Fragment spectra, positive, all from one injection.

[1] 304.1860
145.0973|1.00 = C6H13N2O2+,173.0923|0.61 = C7H13N2O3+,74.0604|0.27 = C3H8NO+,86.0966|0.23 = C5H12N+,132.1020|0.19 = C6H14NO2+,101.0710|0.16 = C4H9N2O+,100.0758|0.11 = C5H10NO+,203.1394|0.11 = C9H19N2O3+,85.0286|0.06 = C4H5O2+,146.1011|0.06,127.0866|0.06 = C6H11N2O+,84.0809|0.05 = C5H10N+,84.0446|0.05 = C4H6NO+,174.0959|0.05,125.0598|0.04 = C7H9O2+,233.1497|0.04,143.0702|0.03,256.0490|0.03,116.0708|0.03,83.0605|0.03,56.0500|0.03,146.0820|0.03
Annotation?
Likely formula C13H25N3O5 ([M+H]+, ion C13H26N3O5+). Confidence 0.98. RT = 1.2 min.
Candidates for C13H25N3O5 [M+H]+, with the chance of each: Ala-Thr-Leu, CC(C)CC(NC(=O)C(NC(=O)C(C)N)C(C)O)C(=O)O, p=0.11 | Thr-Ala-Leu, CC(C)CC(NC(=O)C(C)NC(=O)C(N)C(C)O)C(=O)O, p=0.06 | Ala-Thr-Ile, CCC(C)C(NC(=O)C(NC(=O)C(C)N)C(C)O)C(=O)O, p=0.04 | other, p=0.79

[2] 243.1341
86.0966|1.00 = C5H12N+,132.1021|0.71 = C6H14NO2+,84.0446|0.63 = C4H6NO+,197.1286|0.53 = C10H17N2O2+,114.0664|0.32,129.0660|0.08 = C5H9N2O2+,180.0652|0.07 = C9H10NO3+,141.0660|0.07 = C6H9N2O2+,84.0810|0.07 = C5H10N+,138.0915|0.07 = C8H12NO+,198.1322|0.06,70.0655|0.06 = C4H8N+,87.0998|0.05,83.0606|0.04 = C4H7N2+,224.0899|0.04,112.0371|0.04,72.0810|0.04,225.1249|0.04,153.0524|0.03,129.1023|0.03,203.1394|0.03,133.1056|0.03
Best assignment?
Composition C11H19N2O4+; not identified further. Likely class: Carboxylic acids and derivatives. Confidence 1.00. RT = 0.7 min

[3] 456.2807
244.1293|1.00 = C10H18N3O4+,70.0655|0.45 = C4H8N+,86.0967|0.38 = C5H12N+,147.0766|0.26 = C5H11N2O3+,229.1555|0.23 = C11H21N2O3+,116.0707|0.21 = C5H10NO2+,373.1774|0.20,72.0812|0.11 = C4H10N+,245.1320|0.10,164.1071|0.08 = C10H14NO+,230.1389|0.08,136.0757|0.07 = C8H10NO+,227.1026|0.07 = C10H15N2O4+,110.0714|0.07 = C5H8N3+,185.1651|0.07 = C10H21N2O+,260.0912|0.07,140.0685|0.07,84.0810|0.06 = C5H10N+,130.0498|0.04 = C5H8NO3+,421.1983|0.04,96.0444|0.03,129.1023|0.03
What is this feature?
Likely formula C21H37N5O6 ([M+H]+, ion C21H38N5O6+). Confidence 0.98. RT = 1.2 min

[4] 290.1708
74.0604|1.00 = C3H8NO+,159.0766|0.84 = C6H11N2O3+,86.0966|0.79 = C5H12N+,189.1235|0.69 = C8H17N2O3+,132.1020|0.57 = C6H14NO2+,131.0816|0.54 = C5H11N2O2+,143.1181|0.42 = C7H15N2O+,84.0446|0.18 = C4H6NO+,261.0543|0.14,84.0809|0.12 = C5H10N+,245.1492|0.11 = C11H21N2O4+,271.0948|0.11,113.0710|0.10 = C5H9N2O+,70.0655|0.10 = C4H8N+,56.0500|0.10 = C3H6N+,72.0811|0.09 = C4H10N+,140.1072|0.07 = C8H14NO+,86.0601|0.07 = C4H8NO+,234.0651|0.07,290.1747|0.07 = precursor,144.1216|0.07,132.0654|0.07 = C5H10NO3+
Identity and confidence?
Likely formula C12H23N3O5 ([M+H]+, ion C12H24N3O5+). Confidence 0.99. RT = 1.1 min.
Candidates for C12H23N3O5 [M+H]+, with the chance of each: Thr-Gly-Leu, CC(C)CC(NC(=O)CNC(=O)C(N)C(C)O)C(=O)O, p=0.29 | Thr-Gly-Ile, CCC(C)C(NC(=O)CNC(=O)C(N)C(C)O)C(=O)O, p=0.13 | other, p=0.58

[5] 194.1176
194.1177|1.00 = precursor,89.0599|0.73,135.0441|0.49 = C8H7O2+,70.0655|0.20 = C4H8N+,177.0548|0.19,133.0860|0.19,112.0870|0.16,58.0657|0.15 = C3H8N+,120.0447|0.12 = C7H6NO+,145.0285|0.12,153.0548|0.11,107.0708|0.05,129.0201|0.05,107.0492|0.04 = C7H7O+,170.9732|0.04,149.0597|0.04 = C9H9O2+,136.0473|0.04,152.0705|0.03 = C8H10NO2+,125.0600|0.03 = C7H9O2+,149.0123|0.03,84.0809|0.03 = C5H10N+,87.0443|0.03
Annotation?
Composition C11H16NO2+; not identified further. Confidence 0.93. RT = 1.1 min.
Candidates for C11H16NO2 [M]+, with the chance of each: (4-carboxyphenyl)methyl-trimethylazanium, C[N+](C)(C)Cc1ccc(C(=O)O)cc1, p=0.10 | other, p=0.90

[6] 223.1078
120.0808|1.00 = C8H10N+ phenylalanine immonium,166.0864|0.63 = C9H12NO2+ from *NC(Cc1ccccc1)C(=O)O,177.1023|0.23 = C10H13N2O+,149.0711|0.09,121.0842|0.08,167.0900|0.07,223.1080|0.04 = precursor,165.0546|0.03 = C9H9O3+,178.1055|0.03,58.0656|0.03 = C3H8N+,73.0287|0.02,93.0699|0.02 = C7H9+ from *Cc1ccccc1,149.0596|0.02 = C9H9O2+ from *C(Cc1ccccc1)C(=O)O
Annotation?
Putatively Glycyl-L-phenylalanine (C11H14N2O3, [M+H]+): NCC(=O)NC(Cc1ccccc1)C(=O)O No standard was run, so an isomer is possible. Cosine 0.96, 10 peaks. RT = 1.0 min

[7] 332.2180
86.0966|1.00 = C5H12N+,149.0600|0.86 = C9H9O2+,185.1651|0.50 = C10H21N2O+,84.0810|0.40 = C5H10N+,241.1550|0.36 = C12H21N2O3+,72.0811|0.36 = C4H10N+,287.1600|0.34 = C13H23N2O5+,199.1443|0.25 = C10H19N2O2+,126.0913|0.19 = C7H12NO+,213.1601|0.19 = C11H21N2O2+,159.0919|0.13 = C10H11N2+,189.1236|0.13 = C8H17N2O3+,132.1020|0.12 = C6H14NO2+,215.1392|0.11 = C10H19N2O3+,269.1498|0.11 = C13H21N2O4+,130.0652|0.10 = C9H8N+,150.0638|0.10,70.0656|0.08 = C4H8N+,170.0603|0.08 = C11H8NO+,129.1022|0.08 = C6H13N2O+,85.0287|0.08 = C4H5O2+,143.1179|0.08 = C7H15N2O+
What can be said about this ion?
Likely formula C15H29N3O5 ([M+H]+, ion C15H30N3O5+). Confidence 0.92. RT = 0.8 min

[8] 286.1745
127.0866|1.00 = C6H11N2O+,70.0655|0.86 = C4H8N+,155.0816|0.59 = C7H11N2O2+,86.0966|0.37 = C5H12N+,84.0809|0.30 = C5H10N+,229.1552|0.21 = C11H21N2O3+,211.1081|0.19 = C10H15N2O3+,116.0707|0.17 = C5H10NO2+,234.0645|0.16,216.0547|0.14,140.1073|0.12 = C8H14NO+,269.1489|0.11 = C13H21N2O4+,173.0923|0.11 = C7H13N2O3+,245.1496|0.11 = C11H21N2O4+,72.0811|0.10 = C4H10N+,164.1071|0.09 = C10H14NO+,286.1753|0.09 = precursor,130.0865|0.09 = C6H12NO2+,141.1021|0.09 = C7H13N2O+,126.0912|0.08 = C7H12NO+,190.0752|0.08,240.1345|0.08 = C11H18N3O3+
Annotation?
Likely formula C13H23N3O4 ([M+H]+, ion C13H24N3O4+). Confidence 0.94. RT = 1.1 min.
Candidates for C13H23N3O4 [M+H]+, with the chance of each: Gly-Pro-Ile, CCC(C)C(NC(=O)C1CCCN1C(=O)CN)C(=O)O, p=0.15 | Gly-Pro-Leu, CC(C)CC(NC(=O)C1CCCN1C(=O)CN)C(=O)O, p=0.10 | other, p=0.75

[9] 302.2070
86.0966|1.00 = C5H12N+,185.1650|0.57 = C10H21N2O+,72.0811|0.39 = C4H10N+,213.1599|0.21 = C11H21N2O2+,102.0914|0.16 = C5H12NO+,189.1235|0.11 = C8H17N2O3+,84.0809|0.11 = C5H10N+,223.1080|0.09,127.0503|0.08 = C5H7N2O2+,143.1180|0.08 = C7H15N2O+,132.0655|0.07 = C5H10NO3+,116.0707|0.07 = C5H10NO2+,186.1685|0.07,70.0655|0.07 = C4H8N+,87.0554|0.06 = C3H7N2O+,172.0719|0.06 = C6H10N3O3+,132.1021|0.06 = C6H14NO2+,240.1345|0.06 = C11H18N3O3+,269.1130|0.05,130.0862|0.05 = C6H12NO2+,144.0764|0.04 = C5H10N3O2+,129.1021|0.04 = C6H13N2O+
Annotation?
Likely formula C14H27N3O4 ([M+H]+, ion C14H28N3O4+). Confidence 0.97. RT = 0.9 min.
Candidates for C14H27N3O4 [M+H]+, with the chance of each: Ile-Val-Ala, CCC(C)C(N)C(=O)NC(C(=O)NC(C)C(=O)O)C(C)C, p=0.06 | Val-Ile-Ala, CCC(C)C(NC(=O)C(N)C(C)C)C(=O)NC(C)C(=O)O, p=0.04 | other, p=0.90

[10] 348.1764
189.0871|1.00 = C7H13N2O4+,217.0822|0.79 = C8H13N2O5+,86.0966|0.46 = C5H12N+,132.1020|0.32 = C6H14NO2+,171.0764|0.32 = C7H11N2O3+,126.0550|0.31 = C6H8NO2+,154.0500|0.29 = C7H8NO3+,74.0603|0.25 = C3H8NO+,144.0656|0.24 = C6H10NO3+,60.0449|0.20 = C2H6NO+,216.0983|0.13 = C8H14N3O4+,102.0550|0.12 = C4H8NO2+,84.0445|0.10 = C4H6NO+,243.1336|0.09 = C11H19N2O4+,129.0659|0.09 = C5H9N2O2+,84.0810|0.09 = C5H10N+,87.0555|0.08 = C3H7N2O+,72.0811|0.07 = C4H10N+,218.0850|0.07,190.0908|0.07,70.0656|0.07 = C4H8N+,197.1285|0.06 = C10H17N2O2+
What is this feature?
Likely formula C14H25N3O7 ([M+H]+, ion C14H26N3O7+). Confidence 0.97. RT = 1.0 min

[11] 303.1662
86.0966|1.00 = C5H12N+,127.0503|0.45 = C5H7N2O2+,132.1021|0.36 = C6H14NO2+,223.1081|0.33 = C11H15N2O3+,189.1236|0.28 = C8H17N2O3+,172.0719|0.27 = C6H10N3O3+,143.1181|0.23 = C7H15N2O+,87.0555|0.23 = C3H7N2O+,240.1345|0.21 = C11H18N3O3+,269.1129|0.20,84.0810|0.17 = C5H10N+,72.0812|0.15 = C4H10N+,144.0768|0.15 = C5H10N3O2+,185.1651|0.12 = C10H21N2O+,110.0238|0.12 = C5H4NO2+,285.1560|0.12 = C12H21N4O4+,88.0395|0.11 = C3H6NO2+,115.0505|0.10 = C4H7N2O2+,227.1030|0.09 = C10H15N2O4+,155.0454|0.09 = C6H7N2O3+,102.0914|0.08 = C5H12NO+,145.0610|0.08 = C5H9N2O3+
What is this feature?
Likely formula C12H22N4O5 ([M+H]+, ion C12H23N4O5+). Confidence 1.00. RT = 0.8 min.
Candidates for C12H22N4O5 [M+H]+, with the chance of each: Asn-Gly-Ile, CCC(C)C(NC(=O)CNC(=O)C(N)CC(N)=O)C(=O)O, p=0.11 | Asn-Gly-Leu, CC(C)CC(NC(=O)CNC(=O)C(N)CC(N)=O)C(=O)O, p=0.06 | other, p=0.83

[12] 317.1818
86.0966|1.00 = C5H12N+,158.0926|0.54 = C6H12N3O2+,141.0658|0.53 = C6H9N2O2+,132.1020|0.45 = C6H14NO2+,186.0874|0.41 = C7H12N3O3+,201.1233|0.34 = C9H17N2O3+,159.0766|0.31 = C6H11N2O3+,227.1393|0.22 = C11H19N2O3+,84.0809|0.20 = C5H10N+,187.0715|0.20 = C7H11N2O4+,185.1286|0.19 = C9H17N2O2+,273.1444|0.19 = C12H21N2O5+,124.0395|0.15 = C6H6NO2+,149.0599|0.15 = C9H9O2+,203.1391|0.15 = C9H19N2O3+,150.0632|0.15,70.0655|0.14 = C4H8N+,299.1708|0.13 = C13H23N4O4+,173.1289|0.12 = C8H17N2O2+,169.0611|0.12 = C7H9N2O3+,113.0709|0.12 = C5H9N2O+,72.0811|0.11 = C4H10N+
Which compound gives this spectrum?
Likely formula C13H24N4O5 ([M+H]+, ion C13H25N4O5+). Confidence 0.97. RT = 0.9 min.
Candidates for C13H24N4O5 [M+H]+, with the chance of each: Asn-Ala-Ile, CCC(C)C(NC(=O)C(C)NC(=O)C(N)CC(N)=O)C(=O)O, p=0.11 | Asn-Ala-Leu, CC(C)CC(NC(=O)C(C)NC(=O)C(N)CC(N)=O)C(=O)O, p=0.11 | other, p=0.78

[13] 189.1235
86.0966|1.00 = C5H12N+,132.1020|0.76 = C6H14NO2+,143.1181|0.49 = C7H15N2O+,87.0998|0.06,133.1055|0.05,189.1237|0.04 = precursor,144.1219|0.04,146.0601|0.03
Best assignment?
Composition C8H17N2O3+; not identified further. Confidence 1.00. RT = 0.8 min

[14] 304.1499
159.1130|1.00 = C7H15N2O2+,86.0966|0.87 = C5H12N+,132.1020|0.44 = C6H14NO2+,72.0811|0.27 = C4H10N+,187.1078|0.27 = C8H15N2O3+,145.0609|0.25 = C5H9N2O3+,240.1346|0.23 = C11H18N3O3+,173.0560|0.22 = C6H9N2O4+,127.0503|0.21 = C5H7N2O2+,143.1180|0.20 = C7H15N2O+,189.1236|0.14 = C8H17N2O3+,70.0291|0.13 = C3H4NO+,84.0810|0.12 = C5H10N+,87.0555|0.09 = C3H7N2O+,160.1166|0.09,114.0915|0.09 = C6H12NO+,87.0998|0.07,60.0449|0.07 = C2H6NO+,84.0445|0.05 = C4H6NO+,248.9719|0.05,118.0863|0.05 = C5H12NO2+,110.0712|0.05 = C5H8N3+
What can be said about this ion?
Likely formula C12H21N3O6 ([M+H]+, ion C12H22N3O6+). Confidence 0.96. RT = 0.9 min.
Candidates for C12H21N3O6 [M+H]+, with the chance of each: Asp-Gly-Ile, CCC(C)C(NC(=O)CNC(=O)C(N)CC(=O)O)C(=O)O, p=0.12 | Asp-Gly-Leu, CC(C)CC(NC(=O)CNC(=O)C(N)CC(=O)O)C(=O)O, p=0.05 | Gly-Asp-Ile, CCC(C)C(NC(=O)C(CC(=O)O)NC(=O)CN)C(=O)O, p=0.03 | other, p=0.80

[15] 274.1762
115.0867|1.00 = C5H11N2O+,72.0811|0.90 = C4H10N+,143.0817|0.68 = C6H11N2O2+,86.0966|0.50 = C5H12N+,132.1021|0.46 = C6H14NO2+,234.0649|0.25,84.0810|0.25 = C5H10N+,175.1080|0.23 = C7H15N2O3+,170.1177|0.23 = C9H16NO2+,129.1023|0.22 = C6H13N2O+,216.0547|0.21,203.1395|0.20 = C9H19N2O3+,157.0974|0.18 = C7H13N2O2+,190.0751|0.15,118.0863|0.11 = C5H12NO2+,157.1329|0.07 = C8H17N2O+,172.0649|0.06,229.1546|0.05 = C11H21N2O3+,55.0548|0.05 = C4H7+,70.0655|0.05 = C4H8N+,116.0707|0.04 = C5H10NO2+,73.0845|0.04
Annotation?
Likely formula C12H23N3O4 ([M+H]+, ion C12H24N3O4+). Confidence 0.98. RT = 1.2 min

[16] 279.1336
116.0708|1.00 = C5H10NO2+ from *N1CCCC1C(=O)O,136.0759|0.90 = C8H10NO+ tyrosine immonium,70.0655|0.17 = C4H8N+ pyrrolinium (proline/pyrrolidine immonium),279.1337|0.16 = precursor,165.0549|0.14,183.0654|0.11,137.0794|0.08,215.0853|0.06,117.0741|0.05,167.0818|0.05,119.0493|0.05 = C8H7O+,114.0552|0.04 = C5H8NO2+ from *N1CCCC1C(=O)O,262.1075|0.03 = C14H16NO4+,147.0443|0.03 = C9H7O2+,91.0544|0.03 = C7H7+ benzyl/tropylium,120.0810|0.02 = C8H10N+ phenylalanine immonium,132.0656|0.02
Best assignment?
Level 2: tyrosyl-proline | C14H18N2O4 | [M+H]+ | NC(Cc1ccc(O)cc1)C(=O)N1CCCC1C(=O)O No standard was run, so an isomer is possible. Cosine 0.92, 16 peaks. RT = 0.8 min

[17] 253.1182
166.0865|1.00 = C9H12NO2+,120.0809|0.78 = C8H10N+,60.0449|0.63 = C2H6NO+,148.1122|0.24,207.1131|0.23 = C11H15N2O2+,253.1186|0.20 = precursor,140.0343|0.16,84.0810|0.12 = C5H10N+,167.0900|0.11,104.1071|0.09,236.1288|0.08,121.0842|0.06,195.1131|0.06 = C10H15N2O2+,235.1076|0.06 = C12H15N2O3+,105.0700|0.05 = C8H9+,86.0967|0.05 = C5H12N+,162.0913|0.04 = C10H12NO+,208.1160|0.03,87.0553|0.03 = C3H7N2O+,192.1012|0.03,126.0550|0.03,87.0443|0.03
Which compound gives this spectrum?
Formula C12H16N2O4, ion [M+H]+. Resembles Ser-phe (NC(CO)C(=O)NC(Cc1ccccc1)C(=O)O) but not peak for peak; possibly an isomer. RT = 0.9 min

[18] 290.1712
143.1181|1.00 = C7H15N2O+,86.0966|0.80 = C5H12N+,173.1287|0.31 = C8H17N2O2+,120.0656|0.23 = C4H10NO3+,84.0810|0.23 = C5H10N+,171.1130|0.19 = C8H15N2O2+,272.1606|0.14 = C12H22N3O4+,184.0970|0.11 = C9H14NO3+,119.0605|0.09 = C7H7N2+,85.0286|0.09 = C4H5O2+,74.0604|0.08 = C3H8NO+,201.1235|0.08 = C9H17N2O3+,144.1217|0.07,70.0655|0.06 = C4H8N+,130.0865|0.06 = C6H12NO2+,215.1394|0.06 = C10H19N2O3+,60.0449|0.06 = C2H6NO+,87.0998|0.05,187.0716|0.05 = C7H11N2O4+,102.0551|0.05 = C4H8NO2+,129.1022|0.04 = C6H13N2O+,72.0812|0.04
Best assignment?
Likely formula C12H23N3O5 ([M+H]+, ion C12H24N3O5+). Confidence 0.95. RT = 0.7 min.
Candidates for C12H23N3O5 [M+H]+, with the chance of each: Leu-Ser-Ala, CC(C)CC(N)C(=O)NC(CO)C(=O)NC(C)C(=O)O, p=0.08 | Ser-Leu-Ala, CC(C)CC(NC(=O)C(N)CO)C(=O)NC(C)C(=O)O, p=0.07 | Gly-Leu-Thr, CC(C)CC(NC(=O)CN)C(=O)NC(C(=O)O)C(C)O, p=0.06 | other, p=0.79

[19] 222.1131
120.0809|1.00 = C8H10N+,176.1072|0.70 = C11H14NO+,113.0598|0.41 = C6H9O2+,222.1127|0.29 = precursor,116.0708|0.21 = C5H10NO2+,94.0652|0.19 = C6H8N+,180.1022|0.18 = C10H14NO2+,103.0391|0.13 = C4H7O3+,71.0495|0.12 = C4H7O+,73.0287|0.12 = C3H5O2+,206.1179|0.11,158.0966|0.11 = C11H12N+,142.0865|0.11 = C7H12NO2+,58.0657|0.10 = C3H8N+,119.0493|0.10 = C8H7O+,178.1226|0.09 = C11H16NO+,177.1111|0.09,177.0581|0.09,187.0968|0.08,89.0599|0.07,98.0603|0.07 = C5H8NO+,87.0443|0.06 = C4H7O2+
Identity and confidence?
Likely formula C12H15NO3 ([M+H]+, ion C12H16NO3+). Confidence 0.90. RT = 0.8 min.
Candidates for C12H15NO3 [M+H]+, with the chance of each: 3-phenyl-2-(propanoylamino)propanoic acid, CCC(=O)NC(Cc1ccccc1)C(=O)O, p=0.07 | 2-(2-oxopropylamino)-3-phenylpropanoic acid, CC(=O)CNC(Cc1ccccc1)C(=O)O, p=0.04 | other, p=0.89

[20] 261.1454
86.0966|1.00 = C5H12N+,132.1020|0.73 = C6H14NO2+,84.0446|0.33 = C4H6NO+,245.0924|0.19,198.1125|0.16 = C10H16NO3+,130.0500|0.15 = C5H8NO3+,244.1180|0.14 = C11H18NO5+,159.0918|0.12,144.0808|0.11,261.1453|0.09 = precursor,87.0998|0.05,133.1055|0.05,170.0603|0.05,132.0815|0.04,203.0812|0.03,142.0499|0.03 = C6H8NO3+,130.0647|0.03,120.0808|0.03,86.0602|0.02 = C4H8NO+,84.0811|0.02,130.0863|0.02,245.1201|0.02
Which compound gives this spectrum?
Level 2: gamma-Glutamylleucine | C11H20N2O5 | [M+H]+ | CC(C)CC(N=C(O)CCC(N)C(=O)O)C(=O)O Stereochemistry is not determined. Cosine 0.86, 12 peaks. RT = 1.3 min

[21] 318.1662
86.0966|1.00 = C5H12N+,159.0768|0.92 = C6H11N2O3+,173.1286|0.79 = C8H17N2O2+,132.1020|0.72 = C6H14NO2+,141.0659|0.53 = C6H9N2O2+,187.0715|0.49 = C7H11N2O4+,201.1235|0.24 = C9H17N2O3+,189.1237|0.19 = C8H17N2O3+,143.1179|0.18 = C7H15N2O+,84.0446|0.16 = C4H6NO+,72.0811|0.16 = C4H10N+,299.1712|0.12,101.0712|0.11 = C4H9N2O+,188.0721|0.09,102.0551|0.08 = C4H8NO2+,174.1324|0.08,168.0771|0.08 = C7H10N3O2+,70.0655|0.08 = C4H8N+,124.0393|0.08 = C6H6NO2+,84.0810|0.07 = C5H10N+,74.0603|0.07 = C3H8NO+,114.0552|0.07 = C5H8NO2+
Best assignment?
Likely formula C13H23N3O6 ([M+H]+, ion C13H24N3O6+). Confidence 0.99. RT = 1.1 min

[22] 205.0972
188.0705|1.00 = C11H10NO2+,146.0600|0.72 = C9H8NO+,189.0739|0.14,144.0808|0.12 = C10H10N+,159.0917|0.08 = C10H11N2+,147.0635|0.08,118.0650|0.07 = C8H8N+,132.0807|0.04 = C9H10N+,170.0600|0.04 = C11H8NO+
What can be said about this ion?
Level 2: Tryptophan | C11H12N2O2 | [M+H]+ | NC(Cc1c[nH]c2ccccc12)C(=O)O Could also be O=C(O)CNCc1c[nH]c2ccccc12. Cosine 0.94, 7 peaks. RT = 1.0 min

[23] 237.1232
166.0864|1.00 = C9H12NO2+,120.0808|0.84 = C8H10N+,192.1019|0.37 = C11H14NO2+,190.0863|0.32 = C11H12NO2+,132.0808|0.14 = C9H10N+,167.0901|0.11,192.0657|0.10 = C10H10NO3+,237.1238|0.08 = precursor,121.0842|0.08,191.1178|0.06 = C11H15N2O+,191.0909|0.06,84.0809|0.05 = C5H10N+,72.0811|0.05 = C4H10N+,142.0500|0.04 = C6H8NO3+,86.0966|0.04,149.0598|0.04,146.0601|0.03,70.0655|0.03,129.1022|0.03,105.0702|0.02,131.0492|0.02,87.0440|0.02
Best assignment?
Composition C12H17N2O3+; not identified further. Confidence 1.00. RT = 1.0 min.
Candidates for C12H16N2O3 [M+H]+, with the chance of each: Ala-phe, CC(N)C(=O)NC(Cc1ccccc1)C(=O)O, p=0.29 | 2-(ethylcarbamoylamino)-3-phenylpropanoic acid, CCNC(=O)NC(Cc1ccccc1)C(=O)O, p=0.08 | beta-Ala-Phe, NCCC(=O)NC(Cc1ccccc1)C(=O)O, p=0.03 | other, p=0.60

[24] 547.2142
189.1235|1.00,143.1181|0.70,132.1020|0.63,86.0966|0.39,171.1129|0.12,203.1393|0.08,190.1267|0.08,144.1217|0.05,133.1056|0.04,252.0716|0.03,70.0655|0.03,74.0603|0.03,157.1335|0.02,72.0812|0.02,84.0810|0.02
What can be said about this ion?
Not annotated. RT = 0.7 min

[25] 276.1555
86.0966|1.00 = C5H12N+,132.1021|0.59 = C6H14NO2+,189.1238|0.36 = C8H17N2O3+,60.0449|0.35 = C2H6NO+,143.1181|0.33 = C7H15N2O+,145.0609|0.32 = C5H9N2O3+,117.0660|0.27 = C4H9N2O2+,257.1503|0.17,84.0810|0.17 = C5H10N+,70.0655|0.10 = C4H8N+,72.0813|0.09 = C4H10N+,235.1702|0.08,84.0445|0.06 = C4H6NO+,130.0863|0.06 = C6H12NO2+,120.0808|0.05 = C8H10N+,87.1000|0.05,230.1021|0.05 = C10H16NO5+,132.0656|0.05 = C5H10NO3+,133.1052|0.05,144.1215|0.04,231.1347|0.04 = C10H19N2O4+,190.1270|0.04
Best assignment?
Likely formula C11H21N3O5 ([M+H]+, ion C11H22N3O5+). Confidence 0.98. RT = 0.8 min.
Candidates for C11H21N3O5 [M+H]+, with the chance of each: Ser-Gly-Leu, CC(C)CC(NC(=O)CNC(=O)C(N)CO)C(=O)O, p=0.45 | Ser-Gly-Ile, CCC(C)C(NC(=O)CNC(=O)C(N)CO)C(=O)O, p=0.05 | other, p=0.50

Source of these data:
Organism: Mus musculus
Mass spectrometer: QExactive
This injection: material: feces; strain: DBA/2J; time: 1 week
Data set: Mouse Paroxetine administration
